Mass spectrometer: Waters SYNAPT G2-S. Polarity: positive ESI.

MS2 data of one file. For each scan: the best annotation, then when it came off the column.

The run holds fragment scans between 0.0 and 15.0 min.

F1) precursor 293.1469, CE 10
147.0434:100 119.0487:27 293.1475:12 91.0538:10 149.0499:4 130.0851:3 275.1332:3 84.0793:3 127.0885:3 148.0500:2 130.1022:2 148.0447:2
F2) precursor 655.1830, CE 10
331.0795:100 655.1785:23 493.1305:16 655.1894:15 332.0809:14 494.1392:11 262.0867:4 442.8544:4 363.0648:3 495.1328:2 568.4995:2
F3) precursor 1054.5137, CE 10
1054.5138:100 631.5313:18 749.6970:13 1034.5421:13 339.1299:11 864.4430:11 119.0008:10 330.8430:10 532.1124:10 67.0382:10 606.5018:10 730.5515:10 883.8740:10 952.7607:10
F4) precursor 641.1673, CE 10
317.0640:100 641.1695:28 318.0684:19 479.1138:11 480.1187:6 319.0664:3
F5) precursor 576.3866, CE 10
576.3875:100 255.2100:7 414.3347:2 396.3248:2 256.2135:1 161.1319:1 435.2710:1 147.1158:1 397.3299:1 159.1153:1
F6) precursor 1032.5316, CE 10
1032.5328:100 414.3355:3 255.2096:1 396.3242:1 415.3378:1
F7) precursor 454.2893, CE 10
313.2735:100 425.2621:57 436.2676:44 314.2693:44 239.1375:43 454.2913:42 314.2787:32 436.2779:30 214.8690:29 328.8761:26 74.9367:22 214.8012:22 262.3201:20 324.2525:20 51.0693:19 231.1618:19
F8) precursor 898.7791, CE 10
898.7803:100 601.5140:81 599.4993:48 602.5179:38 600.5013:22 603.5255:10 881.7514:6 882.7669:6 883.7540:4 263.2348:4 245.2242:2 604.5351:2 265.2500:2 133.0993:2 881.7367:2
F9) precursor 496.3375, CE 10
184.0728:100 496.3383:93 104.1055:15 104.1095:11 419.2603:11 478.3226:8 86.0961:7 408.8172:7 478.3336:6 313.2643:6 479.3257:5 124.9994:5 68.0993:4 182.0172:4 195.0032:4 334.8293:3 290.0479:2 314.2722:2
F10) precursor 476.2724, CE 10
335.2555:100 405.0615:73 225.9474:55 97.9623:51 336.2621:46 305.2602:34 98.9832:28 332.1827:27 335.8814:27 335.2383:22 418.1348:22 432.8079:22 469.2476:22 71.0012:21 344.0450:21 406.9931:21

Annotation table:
F1 (293.1469): Main product ions: 147.0434 C9H7O2+, 119.0487 C8H7O+. Likely formula C15H20N2O4 ([M+H]+, ion C15H21N2O4+). Likely class: Cinnamic acids and derivatives. Confidence 0.97. RT 3.4 min.
Possible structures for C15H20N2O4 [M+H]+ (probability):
NC(CCCCNC(=O)C=Cc1ccc(O)cc1)C(=O)O (in silico) (0.14)
something else (0.86)
F2 (655.1830): Main product ions: 493.1305 C23H25O12+, 331.0795 C17H15O7+. The ion is C29H35O17+. Confidence 0.99. RT 4.3 min.
F3 (1054.5137): The ion is C50H81NNaO21+. Another ion of the same compound would help confirm this. Confidence 0.96. RT 4.9 min.
F4 (641.1673): Fragment formulas: 479.1138 C22H23O12+, 317.0640 C16H13O7+. The ion is C28H33O17+. Likely class: Flavonoids. Confidence 1.00. RT 4.2 min.
F5 (576.3866): Likely formula C33H53NO7 ([M+H]+, ion C33H54NO7+). Likely class: Steroids and steroid derivatives. RT 4.7 min.
F6 (1032.5316): The ion is C50H82NO21+. Likely class: Steroids and steroid derivatives. RT 4.7 min.
F7 (454.2893): Fragments: 425.2621 C20H42O7P+, 314.2693 C18H36NO3+, 313.2735 C19H37O3+. LPE 16:0, C21H44NO7P, [M+H]+; lysophosphatidylethanolamine by its class-specific fragments. RT 9.3 min.
F8 (898.7791): [M+NH4]+ of TG 54:5, C57H100O6 (rule-based lipid annotation). RT 10.9 min.
F9 (496.3375): lysophosphatidylcholine; LPC 16:0; C24H50NO7P; [M+H]+. RT 9.3 min.
F10 (476.2724): lysophosphatidylethanolamine; LPE 18:3; C23H42NO7P; [M+H]+. RT 8.2 min.
